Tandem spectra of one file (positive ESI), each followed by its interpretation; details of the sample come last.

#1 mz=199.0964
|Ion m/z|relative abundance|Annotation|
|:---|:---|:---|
|83.0492|9|C5H7O+|
|99.0440|26|C5H7O2+|
|127.0389|27|C6H7O3+ (C4H8O lost)|
|141.0908|5||
|145.0495|8||
|153.1023|9||
|155.0716|4||
|155.1066|100|C9H15O2+ (CO2 lost)|
|181.0753|7||
|199.0968|79|C10H15O4+ (precursor)|
Interpretation: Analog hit: a known compound | Cc1oc(CC(C)C)cc1C(=O)O | [M+H]+ | delta +15.9949 | +O. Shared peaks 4, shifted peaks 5. Formula C10H14O4, [M+H]+. The scaffold is a hypothesis. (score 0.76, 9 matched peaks). RT = 397 s

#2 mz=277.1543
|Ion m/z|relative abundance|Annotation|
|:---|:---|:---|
|84.0445|24|C4H6NO+|
|111.0443|2||
|120.0808|100|C8H10N+|
|131.0492|3||
|166.0863|52|C9H12NO2+|
|180.1019|44|C10H14NO2+ (C5H7NO lost)|
|186.0909|7|C12H12NO+ (C3H9NO2 lost)|
|217.1336|3||
|231.1131|28|C13H15N2O2+ (C2H6O lost)|
|277.1542|63|C15H21N2O3+ (precursor)|
Interpretation: Tentative composition C15H21N2O3+. Class: Carboxylic acids and derivatives. (p = 0.80). RT = 390 s

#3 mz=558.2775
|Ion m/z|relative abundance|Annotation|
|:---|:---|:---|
|86.0965|52|C5H12N+|
|117.0078|1||
|183.0762|11|C8H11N2O3+|
|187.0728|2||
|201.0878|2||
|245.1131|100|C10H17N2O5+|
|286.1762|6|C13H24N3O4+|
|314.1723|6||
|344.0236|2||
|458.3227|2||
Interpretation: Likely formula C24H39N5O10 ([M+H]+, ion C24H40N5O10+). Class: Polypeptides. (p = 0.98). RT = 373 s

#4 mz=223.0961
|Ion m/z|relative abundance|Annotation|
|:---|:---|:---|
|121.0648|79|C8H9O+|
|135.0435|40|C8H7O2+ (C4H8O2 lost)|
|135.0804|33|C9H11O+ (C3H4O3 lost)|
|159.0806|39|C11H11O+ (CH2O2 + H2O lost)|
|163.0754|72|C10H11O2+ (C2H4O2 lost)|
|177.0909|56|C11H13O2+ (CH2O2 lost)|
|179.0702|69|C10H11O3+ (C2H4O lost)|
|205.0494|48||
|205.0857|46|C12H13O3+ (H2O lost)|
|223.0955|100|C12H15O4+ (precursor)|
Interpretation: Ion formula C12H15O4+; adduct and structure open. (p = 1.00). RT = 364 s

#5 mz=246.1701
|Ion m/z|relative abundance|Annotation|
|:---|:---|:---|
|84.0444|9|C4H6NO+|
|98.0600|7|C5H8NO+|
|101.0598|84|C5H9O2+|
|116.0706|12|C5H10NO2+|
|129.0546|5|C6H9O3+|
|130.0500|18|C5H8NO3+|
|144.0656|29|C6H10NO3+|
|158.0813|6|C7H12NO3+ (C5H12O lost)|
|176.0914|11|C7H14NO4+ (C5H10 lost)|
|186.1126|100|C9H16NO3+ (C3H8O lost)|
Interpretation: Ion formula C12H24NO4+; adduct and structure open. (p = 1.00). RT = 415 s

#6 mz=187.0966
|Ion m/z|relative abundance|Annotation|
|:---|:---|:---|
|87.0441|10|C4H7O2+|
|88.0216|6||
|97.0285|100|C5H5O2+ (C4H10O2 lost)|
|101.0597|2||
|115.0390|59|C5H7O3+ (C4H8O lost)|
|116.9518|3||
|127.0753|13|C7H11O2+ (C2H4O2 lost)|
|134.9621|3||
|169.0862|4||
|187.0968|6|C9H15O4+ (precursor)|
Interpretation: Ion formula C9H15O4+; adduct and structure open. (p = 0.99). RT = 378 s

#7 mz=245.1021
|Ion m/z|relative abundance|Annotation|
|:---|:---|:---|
|85.0285|4|C4H5O2+|
|95.0128|12|C5H3O2+|
|99.0441|15|C5H7O2+|
|111.0441|5|C6H7O2+|
|123.0076|48||
|127.0389|38|C6H7O3+|
|141.0182|24|C6H5O4+|
|155.0339|100|C7H7O4+ (C4H10O2 lost)|
|173.0445|72|C7H9O5+ (C4H8O lost)|
|227.0915|4|C11H15O5+ (H2O lost)|
Interpretation: Likely formula C11H16O6 ([M+H]+, ion C11H17O6+). (p = 0.84). RT = 399 s

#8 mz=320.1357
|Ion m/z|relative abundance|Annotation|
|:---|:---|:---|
|86.0966|35|C5H12N+|
|111.0441|65|C6H7O2+|
|125.0597|100|C7H9O2+|
|156.1021|49|C8H14NO2+|
|196.0964|24|C10H14NO3+|
|198.1124|25|C10H16NO3+|
|224.0920|34|C11H14NO4+ (C2H8O4 lost)|
|242.1019|25|C11H16NO5+ (C2H6O3 lost)|
|260.1132|32|C11H18NO6+ (C2H4O2 lost)|
|288.1076|49|C12H18NO7+ (CH4O lost)|
Interpretation: Likely formula C13H21NO8 ([M+H]+, ion C13H22NO8+). Class: Carboxylic acids and derivatives. (p = 0.98). RT = 369 s

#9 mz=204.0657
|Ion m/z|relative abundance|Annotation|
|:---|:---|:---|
|89.0386|1||
|116.0493|1||
|162.0550|100|C9H8NO2+ (C2H2O lost)|
|190.0499|34|C10H8NO3+ (CH2 lost)|
|204.0656|74|C11H10NO3+ (precursor)|
Interpretation: Likely formula C11H9NO3 ([M+H]+, ion C11H10NO3+). Class: Quinolines and derivatives. (p = 0.98). RT = 414 s.
Structure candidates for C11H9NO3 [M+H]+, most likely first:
  25% methyl 4-oxo-1H-quinoline-2-carboxylate, COC(=O)c1cc(=O)c2ccccc2[nH]1
  75% other

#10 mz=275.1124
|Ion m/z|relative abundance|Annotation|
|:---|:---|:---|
|83.0492|8|C5H7O+|
|97.0285|29|C5H5O2+|
|99.0440|27|C5H7O2+|
|111.0441|30|C6H7O2+|
|127.0390|11|C6H7O3+|
|129.0546|100|C6H9O3+|
|143.0703|77|C7H11O3+|
|145.0497|6|C6H9O4+|
|197.0809|12|C10H13O4+ (C2H6O3 lost)|
|227.0913|6|C11H15O5+ (CH4O2 lost)|
Interpretation: Ion formula C12H19O7+; adduct and structure open. (p = 1.00). RT = 381 s

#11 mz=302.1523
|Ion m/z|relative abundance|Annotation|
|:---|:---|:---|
|86.0966|33|C5H12N+|
|114.0550|21|C5H8NO2+|
|116.0707|21|C5H10NO2+|
|130.0652|12|C9H8N+|
|132.0808|22|C9H10N+|
|144.0807|16|C10H10N+|
|159.0918|100|C10H11N2+|
|170.0600|27|C11H8NO+|
|285.1229|60|C16H17N2O3+ (NH3 lost)|
|302.1509|7|C16H20N3O3+ (precursor)|
Interpretation: [M+H]+ of C16H19N3O3: trp-pro, NC(Cc1c[nH]c2ccccc12)C(=O)N1CCCC1C(=O)O, or an isomer much like it. Class: Carboxylic acids and derivatives. (p = 0.91). RT = 378 s.
Structure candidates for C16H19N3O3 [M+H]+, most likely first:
  91% trp-pro, NC(Cc1c[nH]c2ccccc12)C(=O)N1CCCC1C(=O)O
  9% other

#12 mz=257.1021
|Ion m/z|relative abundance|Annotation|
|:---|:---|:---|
|83.0493|18|C5H7O+|
|111.0440|76|C6H7O2+|
|113.0573|28||
|116.0707|5||
|129.0546|100|C6H9O3+|
|140.0683|5||
|167.0679|8||
|211.0279|7||
|229.0386|5||
|239.0915|5|C12H15O5+ (H2O lost)|
Interpretation: Ion formula C12H17O6+; adduct and structure open. (p = 0.99). RT = 419 s

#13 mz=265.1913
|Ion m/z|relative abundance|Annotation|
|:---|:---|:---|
|86.1124|1||
|120.0807|1|C8H10N+|
|123.0916|2|C7H11N2+|
|149.1074|16|C9H13N2+|
|177.1022|18|C10H13N2O+ (C5H12O lost)|
|195.1128|29|C10H15N2O2+ (C5H10 lost)|
|237.1024|1||
|265.1909|100|C15H25N2O2+ (precursor)|
Interpretation: Ion formula C15H25N2O2+; adduct and structure open. (p = 0.99). RT = 368 s

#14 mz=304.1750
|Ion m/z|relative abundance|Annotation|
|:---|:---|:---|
|83.0493|5|C5H7O+|
|95.0492|7|C6H7O+|
|111.0442|6|C6H7O2+|
|113.0597|24|C6H9O2+|
|125.0597|5|C7H9O2+|
|131.0703|100|C6H11O3+|
|223.0966|19|C12H15O4+ (C2H11NO2 lost)|
|241.1069|9|C12H17O5+ (C2H9NO lost)|
|259.1178|20|C12H19O6+ (C2H7N lost)|
|304.1750|21|C14H26NO6+ (precursor)|
Interpretation: Likely formula C14H22O6 ([M+NH4]+, ion C14H26NO6+). (p = 0.74). RT = 369 s

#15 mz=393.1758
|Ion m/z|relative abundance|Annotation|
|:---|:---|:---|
|85.0287|19|C4H5O2+|
|111.0439|36|C6H7O2+|
|115.0389|77|C5H7O3+|
|129.0546|100|C6H9O3+|
|139.0391|33|C7H7O3+|
|141.0908|93|C8H13O2+|
|157.0496|21|C7H9O4+|
|161.0444|30|C6H9O5+|
|183.1014|20|C10H15O3+|
|193.0706|24|C7H13O6+|
Interpretation: Tentative composition C17H29O10+. (p = 0.51). RT = 363 s

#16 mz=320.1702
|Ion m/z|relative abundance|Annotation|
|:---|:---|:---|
|111.0441|14|C6H7O2+|
|113.0596|8|C6H9O2+|
|115.0391|7|C5H7O3+|
|127.0752|7|C7H11O2+|
|129.0544|8|C6H9O3+|
|130.0651|18||
|143.0705|10|C7H11O3+|
|172.0756|8|C11H10NO+|
|243.0861|100|C11H15O6+ (C3H11NO lost)|
|279.0839|7||
Interpretation: Ion formula C14H26NO7+; adduct and structure open. (p = 0.98). RT = 393 s

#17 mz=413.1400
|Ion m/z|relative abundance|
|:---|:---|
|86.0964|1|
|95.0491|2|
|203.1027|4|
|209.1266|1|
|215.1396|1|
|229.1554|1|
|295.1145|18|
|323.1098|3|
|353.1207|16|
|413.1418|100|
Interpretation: Unassigned. RT = 402 s

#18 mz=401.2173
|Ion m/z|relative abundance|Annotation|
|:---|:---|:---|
|81.0701|2||
|83.0493|13|C5H7O+|
|87.0442|2||
|101.0597|20|C5H9O2+|
|111.0440|37|C6H7O2+|
|127.0862|2||
|129.0546|100|C6H9O3+|
|141.0909|82|C8H13O2+|
|183.1015|28|C10H15O3+|
|201.1120|58|C10H17O4+|
Interpretation: Ion formula C20H33O8+; adduct and structure open. Class: Carboxylic acids and derivatives. (p = 1.00). RT = 418 s

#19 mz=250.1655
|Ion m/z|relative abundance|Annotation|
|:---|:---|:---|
|83.0492|15|C5H7O+|
|101.0598|16|C5H9O2+|
|111.0441|33|C6H7O2+|
|115.0389|7|C5H7O3+|
|129.0546|100|C6H9O3+|
|141.0910|38|C8H13O2+|
|143.0700|25||
|183.1014|22|C10H15O3+ (CH9NO2 lost)|
|190.1223|22||
|201.1120|67|C10H17O4+ (CH7NO lost)|
Interpretation: Likely formula C11H20O5 ([M+NH4]+, ion C11H24NO5+). (p = 0.96). RT = 382 s

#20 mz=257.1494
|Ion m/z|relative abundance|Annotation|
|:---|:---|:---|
|84.0445|28|C4H6NO+|
|86.0965|53|C5H12N+|
|105.0697|5|C8H9+|
|111.0442|13|C6H7O2+|
|116.0706|20|C5H10NO2+|
|129.0547|18|C6H9O3+|
|129.0659|37|C5H9N2O2+|
|169.1337|5|C9H17N2O+ (C3H4O3 lost)|
|197.1285|100|C10H17N2O2+ (C2H4O2 lost)|
|225.1237|54|C11H17N2O3+ (CH4O lost)|
Interpretation: Likely formula C12H20N2O4 ([M+H]+, ion C12H21N2O4+). Class: Carboxylic acids and derivatives. (p = 0.97). RT = 400 s

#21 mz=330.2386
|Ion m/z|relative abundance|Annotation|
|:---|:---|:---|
|86.0965|4||
|91.0543|4||
|132.1021|5|C6H14NO2+|
|171.1492|100|C9H19N2O+|
|181.0711|7||
|182.0788|5||
|199.1441|48|C10H19N2O2+|
|231.1705|10|C11H23N2O3+ (C5H9NO lost)|
|268.1297|5||
|295.0829|4||
Interpretation: Likely formula C16H31N3O4 ([M+H]+, ion C16H32N3O4+). (p = 0.98). RT = 368 s.
Structure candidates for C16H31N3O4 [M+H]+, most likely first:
  25% Val-Val-Ile, CCC(C)C(NC(=O)C(NC(=O)C(N)C(C)C)C(C)C)C(=O)O
  16% Val-Val-Leu, CC(C)CC(NC(=O)C(NC(=O)C(N)C(C)C)C(C)C)C(=O)O
  59% other

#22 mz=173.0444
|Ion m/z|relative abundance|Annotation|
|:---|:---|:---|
|85.0286|17|C4H5O2+ (C3H4O3 lost)|
|95.0128|38|C5H3O2+ (C2H6O3 lost)|
|99.0441|39|C5H7O2+ (C2H2O3 lost)|
|113.0234|15|C5H5O3+ (C2H4O2 lost)|
|123.0076|93||
|127.0389|66|C6H7O3+ (CH2O2 lost)|
|141.0182|71|C6H5O4+ (CH4O lost)|
|150.0144|17||
|155.0339|100|C7H7O4+ (H2O lost)|
|173.0445|32|C7H9O5+ (precursor)|
Interpretation: Ion formula C7H9O5+; adduct and structure open. (p = 1.00). RT = 387 s

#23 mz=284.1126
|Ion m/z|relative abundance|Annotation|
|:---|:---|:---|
|168.0296|1||
|170.0448|15|C7H8NO4+|
|182.0449|4|C8H8NO4+|
|196.0602|2||
|212.0555|9|C9H10NO5+ (C4H8O lost)|
|224.0924|2||
|238.1075|87|C12H16NO4+ (CH2O2 lost)|
|252.1222|2||
|266.1027|3|C13H16NO5+ (H2O lost)|
|284.1126|100|C13H18NO6+ (precursor)|
Interpretation: Likely formula C13H17NO6 ([M+H]+, ion C13H18NO6+). Class: Carboxylic acids and derivatives. (p = 0.94). RT = 389 s.
Structure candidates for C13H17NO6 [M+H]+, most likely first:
  10% COc1coc(C(=O)NC(CC(C)C)C(=O)O)cc1=O (in silico)
  90% other

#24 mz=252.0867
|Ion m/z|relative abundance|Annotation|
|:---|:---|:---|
|104.1070|3||
|124.0393|9|C6H6NO2+|
|164.0707|11|C9H10NO2+ (C3H4O3 lost)|
|164.1075|4||
|174.0913|3||
|192.0654|100|C10H10NO3+ (C2H4O2 lost)|
|192.1017|10||
|211.0343|4||
|211.1440|4||
|252.0865|35|C12H14NO5+ (precursor)|
Interpretation: Ion formula C12H14NO5+; adduct and structure open. (p = 0.99). RT = 362 s

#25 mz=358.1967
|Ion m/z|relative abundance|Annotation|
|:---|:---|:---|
|86.0965|95|C5H12N+|
|102.0550|3||
|112.0395|3||
|116.0706|100|C5H10NO2+|
|225.1234|14|C11H17N2O3+|
|229.1548|7|C11H21N2O3+|
|289.0376|2||
Interpretation: Likely formula C16H27N3O6 ([M+H]+, ion C16H28N3O6+). Class: Carboxylic acids and derivatives. (p = 0.97). RT = 396 s.
Structure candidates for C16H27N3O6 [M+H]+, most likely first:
  12% CCC(C)C(NC(=O)C(CO)NC(C)=O)C(=O)N1CCCC1C(=O)O (in silico)
  88% other

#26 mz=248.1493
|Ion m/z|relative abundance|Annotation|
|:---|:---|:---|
|86.0965|3|C5H12N+|
|102.0550|30|C4H8NO2+|
|128.1070|14|C7H14NO+|
|132.0656|4|C5H10NO3+|
|134.0449|4||
|141.0182|4||
|171.0655|3||
|188.1281|100|C9H18NO3+ (C2H4O2 lost)|
|202.1073|5|C9H16NO4+ (C2H6O lost)|
|248.1493|17|C11H22NO5+ (precursor)|
Interpretation: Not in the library, but it fragments like a known compound (CC(C)CC(NC(C(=O)O)C(C)O)C(=O)O) offset by +14.0157 = +CH2. 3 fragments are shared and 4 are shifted. That gives C11H21NO5 ([M+H]+). The link is tentative. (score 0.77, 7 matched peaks). RT = 372 s

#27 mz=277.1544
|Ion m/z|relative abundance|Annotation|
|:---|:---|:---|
|120.0809|49|C8H10N+|
|130.0654|9|C9H8N+|
|130.0864|100|C6H12NO2+|
|146.0603|15|C9H8NO+|
|159.0917|16|C10H11N2+|
|180.1024|21|C10H14NO2+ (C5H7NO lost)|
|188.0707|44|C11H10NO2+ (C4H11NO lost)|
|231.0881|10|C13H13NO3+•|
|260.1277|14|C15H18NO3+ (NH3 lost)|
|277.1541|69|C15H21N2O3+ (precursor)|
Interpretation: Tentative composition C15H21N2O3+. This ion alone may not settle the call. (p = 0.64). RT = 415 s

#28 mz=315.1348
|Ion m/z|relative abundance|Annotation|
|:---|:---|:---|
|185.0709|6|C11H9N2O+|
|197.0784|4||
|211.0865|11|C13H11N2O+|
|235.0861|4|C15H11N2O+ (C2H8O3 lost)|
|239.0815|12|C14H11N2O2+ (C3H8O2 lost)|
|241.1043|6||
|247.0865|8|C16H11N2O+ (CH8O3 lost)|
|265.0972|5|C16H13N2O2+ (CH6O2 lost)|
|283.1074|100|C16H15N2O3+ (CH4O lost)|
|315.1388|13||
Interpretation: Likely formula C17H18N2O4 ([M+H]+, ion C17H19N2O4+). Class: Harmala alkaloids. (p = 0.98). RT = 397 s.
Structure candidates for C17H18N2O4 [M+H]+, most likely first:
  18% COC(CC(=O)c1nccc2c1[nH]c1ccccc12)C(O)CO (in silico)
  82% other

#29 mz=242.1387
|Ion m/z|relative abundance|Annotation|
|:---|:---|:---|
|81.0702|3||
|83.0493|16|C5H7O+|
|87.0441|3||
|101.0597|25|C5H9O2+|
|111.0441|48|C6H7O2+|
|123.0805|2||
|129.0546|88|C6H9O3+|
|141.0909|100|C8H13O2+|
|183.1016|25|C10H15O3+ (C2H5NO lost)|
|201.1121|45|C10H17O4+ (C2H3N lost)|
Interpretation: Tentative composition C12H20NO4+. (p = 0.68). RT = 420 s

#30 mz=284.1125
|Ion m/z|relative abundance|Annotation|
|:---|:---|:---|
|155.0340|1||
|156.0292|3||
|168.0292|12|C7H6NO4+|
|182.0448|6|C8H8NO4+|
|197.0809|2||
|212.0554|3||
|224.0918|93|C11H14NO4+ (C2H4O2 lost)|
|252.0867|10|C12H14NO5+ (CH4O lost)|
|284.1125|100|C13H18NO6+ (precursor)|
Interpretation: Likely formula C13H17NO6 ([M+H]+, ion C13H18NO6+). (p = 0.73). RT = 367 s.
Structure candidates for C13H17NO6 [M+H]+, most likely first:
  12% COC(=O)C(CC(C)C)NC(=O)c1cc(=O)c(O)co1 (in silico)
  88% other

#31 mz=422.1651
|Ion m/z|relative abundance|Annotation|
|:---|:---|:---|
|81.0336|100|C5H5O+|
|97.0284|24|C5H5O2+|
|99.0442|15|C5H7O2+|
|109.0283|14|C6H5O2+|
|112.1120|37|C7H14N+|
|127.0390|20|C6H7O3+|
|158.1176|7|C8H16NO2+|
|196.0966|77|C10H14NO3+|
|229.0701|36|C10H13O6+|
|242.1024|81|C11H16NO5+|
Interpretation: Ion formula C17H28NO11+; adduct and structure open. (p = 0.93). RT = 364 s

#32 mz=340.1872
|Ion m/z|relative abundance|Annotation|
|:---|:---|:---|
|84.0445|20|C4H6NO+|
|86.0965|88|C5H12N+|
|132.1019|70|C6H14NO2+|
|181.0972|100|C9H13N2O2+|
|197.0557|3||
|209.0921|62|C10H13N2O3+|
|229.1550|7|C11H21N2O3+|
|322.1749|2||
|340.1832|1|C16H26N3O5+ (precursor)|
Interpretation: Likely formula C16H25N3O5 ([M+H]+, ion C16H26N3O5+). (p = 0.74). RT = 370 s.
Structure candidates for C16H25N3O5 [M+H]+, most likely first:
  8% CC(C)CC(NC(=O)C1CCCN1C(=O)C1CCC(=O)N1)C(=O)O (in silico)
  6% CCC(C)C(NC(=O)C1CCCN1C(=O)C1CCC(=O)N1)C(=O)O (in silico)
  86% other

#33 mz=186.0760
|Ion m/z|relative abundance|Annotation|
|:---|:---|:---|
|84.9599|5||
|85.9630|1||
|112.0756|24|C6H10NO+ (C2H2O3 lost)|
|140.0705|100|C7H10NO2+ (CH2O2 lost)|
|144.0477|11||
|186.0761|13|C8H12NO4+ (precursor)|
Interpretation: Likely formula C8H11NO4 ([M+H]+, ion C8H12NO4+). Class: Carboxylic acids and derivatives. (p = 0.90). RT = 383 s

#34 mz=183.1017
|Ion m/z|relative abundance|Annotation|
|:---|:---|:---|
|75.0442|2||
|79.0544|9|C6H7+|
|81.0700|34|C6H9+|
|87.0441|8|C4H7O2+ (C6H8O lost)|
|95.0855|8|C7H11+ (C3H4O3 lost)|
|99.0804|5|C6H11O+ (C4H4O2 lost)|
|113.9636|4||
|123.0803|13|C8H11O+ (C2H4O2 lost)|
|131.9742|2||
|141.0908|100|C8H13O2+ (C2H2O lost)|
Interpretation: Ion formula C10H15O3+; adduct and structure open. (p = 1.00). RT = 419 s

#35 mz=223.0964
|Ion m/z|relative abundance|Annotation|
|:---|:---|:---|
|81.0337|6|C5H5O+|
|83.0492|4||
|85.0649|42|C5H9O+|
|95.0492|31|C6H7O+|
|109.0285|20|C6H5O2+|
|111.0441|100|C6H7O2+|
|113.0597|88|C6H9O2+|
|121.0286|2||
|205.0497|21||
|223.0956|3|C12H15O4+ (precursor)|
Interpretation: Ion formula C12H15O4+; adduct and structure open. (p = 1.00). RT = 410 s

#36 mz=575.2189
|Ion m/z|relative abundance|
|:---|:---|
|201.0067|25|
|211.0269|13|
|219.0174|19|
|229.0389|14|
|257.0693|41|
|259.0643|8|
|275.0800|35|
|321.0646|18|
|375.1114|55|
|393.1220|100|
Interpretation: Not annotated. RT = 419 s

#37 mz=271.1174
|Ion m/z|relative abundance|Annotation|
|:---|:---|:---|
|83.0493|17|C5H7O+|
|99.0440|2||
|101.0598|12|C5H9O2+|
|111.0441|100|C6H7O2+|
|127.0390|2||
|129.0547|4||
|143.0703|99|C7H11O3+|
|179.0704|2||
|253.0987|2||
|253.1333|2||
Interpretation: Tentative composition C13H19O6+. (p = 0.68). RT = 398 s

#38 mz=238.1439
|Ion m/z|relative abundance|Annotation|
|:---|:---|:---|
|101.0597|14|C5H9O2+|
|103.0543|2||
|120.0807|100|C8H10N+|
|131.0489|3||
|149.0597|3||
|166.0863|33|C9H12NO2+ (C4H8O lost)|
|220.1329|2||
|238.1439|5|C13H20NO3+ (precursor)|
Interpretation: Likely formula C13H19NO3 ([M+H]+, ion C13H20NO3+). Class: Carboxylic acids and derivatives. (p = 0.96). RT = 382 s

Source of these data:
Organism: Serratia plymuthica
MS platform: Q-Exactive
Preparation in this study: Extracts from PDA agar plates; untargeted LC-MS/MS on a Q-Exactive.
Treatment: monoculture
Medium: PDA agar
Dataset: Fusarium - Serratia Interaction
Keywords: Fusarium, Serratia, Microbial Interaction, Non-targted Metabolomics
